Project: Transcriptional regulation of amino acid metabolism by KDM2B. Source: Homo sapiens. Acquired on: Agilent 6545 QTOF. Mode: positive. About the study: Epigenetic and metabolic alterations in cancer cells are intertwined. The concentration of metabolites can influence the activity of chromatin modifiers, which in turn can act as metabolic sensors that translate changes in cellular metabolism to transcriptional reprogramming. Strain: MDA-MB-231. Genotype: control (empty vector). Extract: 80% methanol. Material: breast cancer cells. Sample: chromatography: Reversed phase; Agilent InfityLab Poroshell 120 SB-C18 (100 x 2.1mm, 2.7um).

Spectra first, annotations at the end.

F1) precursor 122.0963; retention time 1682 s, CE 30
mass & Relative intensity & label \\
55.9353 & 257 &  \\
79.0549 & 281 & C6H7+ (C2H5N lost) \\
80.0502 & 815 & C5H6N+ (C3H6 lost) \\
81.0706 & 277 & C6H9+ (C2H3N lost) \\
95.0492 & 706 &  \\
96.0449 & 352 &  \\
122.0968 & 10000 & C8H12N+ (precursor) \\
F2) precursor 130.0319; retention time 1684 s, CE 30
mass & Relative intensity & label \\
84.0453 & 10000 & C4H6NO+ (CH2S lost) \\
84.9604 & 762 &  \\
86.0069 & 1721 & C3H4NS+ (C2H4O lost) \\
88.0769 & 317 &  \\
F3) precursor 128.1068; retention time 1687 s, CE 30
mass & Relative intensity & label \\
72.9384 & 3122 &  \\
82.0655 & 10000 & C5H8N+ (C2H6O lost) \\
83.0861 & 5820 & C6H11+ (CH3NO lost) \\
84.0453 & 3077 & C4H6NO+ (C3H8 lost) \\
100.0759 & 4119 & C5H10NO+ (C2H4 lost) \\
109.0278 & 2820 &  \\
123.8950 & 3802 &  \\
F4) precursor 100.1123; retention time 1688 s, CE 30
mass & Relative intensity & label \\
55.0551 & 8208 & C4H7+ (C2H7N lost) \\
56.0502 & 999 & C3H6N+ (C3H8 lost) \\
58.0298 & 1472 &  \\
69.0341 & 940 &  \\
71.0498 & 921 &  \\
72.0451 & 3888 &  \\
82.0655 & 980 &  \\
83.0862 & 10000 & C6H11+ (NH3 lost) \\
F5) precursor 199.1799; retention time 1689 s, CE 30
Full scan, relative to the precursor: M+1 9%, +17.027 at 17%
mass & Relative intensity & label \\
55.0551 & 334 &  \\
57.0708 & 349 &  \\
69.0706 & 947 & C5H9+ \\
71.0498 & 357 &  \\
72.0451 & 1353 & C3H6NO+ \\
74.0970 & 10000 & C4H12N+ \\
81.0706 & 721 & C6H9+ \\
83.0861 & 839 & C6H11+ \\
85.0659 & 484 & C5H9O+ \\
97.0653 & 486 & C6H9O+ \\
100.0759 & 3386 & C5H10NO+ (C6H13N lost) \\
107.0858 & 565 & C8H11+ (C3H12N2O lost) \\
111.1175 & 612 & C8H15+ (C3H8N2O lost) \\
117.0664 & 506 &  \\
121.1009 & 560 & C9H13+ (C2H10N2O lost) \\
123.1178 & 306 &  \\
163.1483 & 395 &  \\
181.1604 & 332 &  \\
199.1807 & 5381 & C11H23N2O+ (precursor) \\
F6) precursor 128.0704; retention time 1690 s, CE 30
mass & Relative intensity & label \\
55.0551 & 2373 & C4H7+ (C2H3NO2 lost) \\
67.0551 & 1321 & C5H7+ (CH3NO2 lost) \\
71.0498 & 1895 & C4H7O+ (C2H3NO lost) \\
82.0655 & 5391 & C5H8N+ (CH2O2 lost) \\
83.0861 & 2771 &  \\
100.0759 & 2238 & C5H10NO+ (CO lost) \\
110.0598 & 1503 & C6H8NO+ (H2O lost) \\
128.0703 & 10000 & C6H10NO2+ (precursor) \\
F7) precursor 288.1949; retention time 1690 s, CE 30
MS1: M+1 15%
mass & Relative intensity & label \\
75.9043 & 471 &  \\
86.8980 & 469 &  \\
107.0501 & 1912 & C7H7O+ \\
119.0863 & 10000 & C9H11+ \\
135.0798 & 3086 &  \\
154.1593 & 499 & C10H20N+ \\
203.1036 & 449 &  \\
211.9594 & 498 &  \\
268.2765 & 513 &  \\
F8) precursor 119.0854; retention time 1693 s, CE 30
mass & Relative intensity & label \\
55.9353 & 857 &  \\
56.9431 & 2622 &  \\
72.0816 & 889 &  \\
72.9378 & 2113 &  \\
74.9537 & 756 &  \\
84.8646 & 670 &  \\
90.9481 & 3247 &  \\
91.0550 & 10000 & C7H7+ (C2H4 lost) \\
102.0561 & 521 &  \\
119.0859 & 2725 & C9H11+ (precursor) \\
F9) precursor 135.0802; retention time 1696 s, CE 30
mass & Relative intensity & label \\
76.9947 & 2234 &  \\
84.9604 & 3210 &  \\
91.0550 & 6494 & C7H7+ (C2H4O lost) \\
95.0492 & 2861 & C6H7O+ (C3H4 lost) \\
107.0501 & 10000 & C7H7O+ (C2H4 lost) \\
135.0802 & 9165 & C9H11O+ (precursor) \\
F10) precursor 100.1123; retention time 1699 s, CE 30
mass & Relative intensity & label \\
55.0552 & 7557 & C4H7+ (C2H7N lost) \\
56.0502 & 1378 & C3H6N+ (C3H8 lost) \\
58.0298 & 1653 &  \\
59.0501 & 1319 &  \\
69.0347 & 1048 &  \\
70.0661 & 768 & C4H8N+ (C2H6 lost) \\
71.0498 & 932 &  \\
72.0451 & 3243 &  \\
81.0706 & 848 &  \\
82.0296 & 2682 &  \\
83.0861 & 10000 & C6H11+ (NH3 lost) \\
F11) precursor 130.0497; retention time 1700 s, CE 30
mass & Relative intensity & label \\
69.9506 & 769 &  \\
84.0454 & 10000 & C4H6NO+ (CH2O2 lost) \\
84.9604 & 1145 &  \\
86.0068 & 1134 &  \\
102.0551 & 320 &  \\
130.0508 & 2388 & C5H8NO3+ (precursor) \\
F12) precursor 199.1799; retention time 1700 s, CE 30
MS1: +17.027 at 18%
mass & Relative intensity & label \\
57.0708 & 451 & C4H9+ \\
67.0551 & 429 & C5H7+ \\
69.0706 & 1151 & C5H9+ \\
71.0498 & 432 & C4H7O+ \\
72.0451 & 1014 & C3H6NO+ \\
74.0969 & 10000 & C4H12N+ \\
81.0706 & 775 & C6H9+ \\
83.0861 & 1090 & C6H11+ \\
85.0652 & 566 & C5H9O+ \\
97.1016 & 492 & C7H13+ \\
99.0816 & 347 &  \\
100.0759 & 3140 & C5H10NO+ (C6H13N lost) \\
106.9356 & 378 &  \\
109.1013 & 320 &  \\
111.1175 & 444 & C8H15+ (C3H8N2O lost) \\
121.1009 & 549 & C9H13+ (C2H10N2O lost) \\
125.0965 & 420 & C8H13O+ (C3H10N2 lost) \\
163.1483 & 382 &  \\
181.1604 & 376 &  \\
199.1806 & 6743 & C11H23N2O+ (precursor) \\

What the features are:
F1 (122.0963): Composition C8H12N+; not identified further.
F2 (130.0319): Composition C5H8NOS+; not identified further. Possibly formed in the source.
F3 (128.1068): C7H14NO+; most likely C7H13NO as [M+H]+. No structure assigned.
Chance of each structure for C7H13NO [M+H]+: N-Cyclohexylformamide, O=CNC1CCCCC1, p=21%; none of these, p=79%
F4 (100.1123): Composition C6H14N+; not identified further.
F5 (199.1799): C11H23N2O+; most likely C11H22N2O as [M+H]+. No structure assigned.
Chance of each structure for C11H22N2O [M+H]+: 3-cyclohexyl-1,1-diethylurea, CCN(CC)C(=O)NC1CCCCC1, p=27%; none of these, p=73%
F6 (128.0704): Composition C6H10NO2+; not identified further.
F7 (288.1949): C18H26NO2+; most likely C18H22O2 as [M+NH4]+. No structure assigned.
Chance of each structure for C18H22O2 [M+NH4]+: Dicumyl peroxide, CC(C)(OOC(C)(C)c1ccccc1)c1ccccc1, p=10%; none of these, p=90%
F8 (119.0854): Composition C9H11+; not identified further. Possibly formed in the source.
F9 (135.0802): Composition C9H11O+; not identified further.
Chance of each structure: 1-phenoxypropan-2-ol, CC(O)COc1ccccc1 as [M+H-H2O]+, p=30%; 5-methylcycloocta-2,4,7-trien-1-one, CC1=CC=CC(=O)C=CC1 as [M+H]+, p=5%; Chromane, c1ccc2c(c1)CCCO2 as [M+H]+, p=5%; Allyl phenyl ether, C=CCOc1ccccc1 as [M+H]+, p=4%; none of these, p=56%
F10 (100.1123): C6H14N+; most likely C6H13N as [M+H]+. No structure assigned.
Chance of each structure for C6H13N [M+H]+: Cyclohexylamine, NC1CCCCC1, p=43%; none of these, p=57%
F11 (130.0497): Composition C5H8NO3+; not identified further. Class: Carboxylic acids and derivatives.
Chance of each structure: glutamic acid, NC(CCC(=O)O)C(=O)O as [M+H-H2O]+, p=30%; Pyroglutamic acid, O=C1CCC(C(=O)O)N1 as [M+H]+, p=18%; 4-hydroxy-2,3-dihydro-1H-pyrrole-2-carboxylic acid, O=C(O)C1CC(O)=CN1 as [M+H]+, p=6%; 1-formylazetidine-2-carboxylic acid, O=CN1CCC1C(=O)O as [M+H]+, p=3%; none of these, p=43%
F12 (199.1799): C11H23N2O+; most likely C11H22N2O as [M+H]+. No structure assigned.
Chance of each structure for C11H22N2O [M+H]+: 3-cyclohexyl-1,1-diethylurea, CCN(CC)C(=O)NC1CCCCC1, p=26%; none of these, p=74%
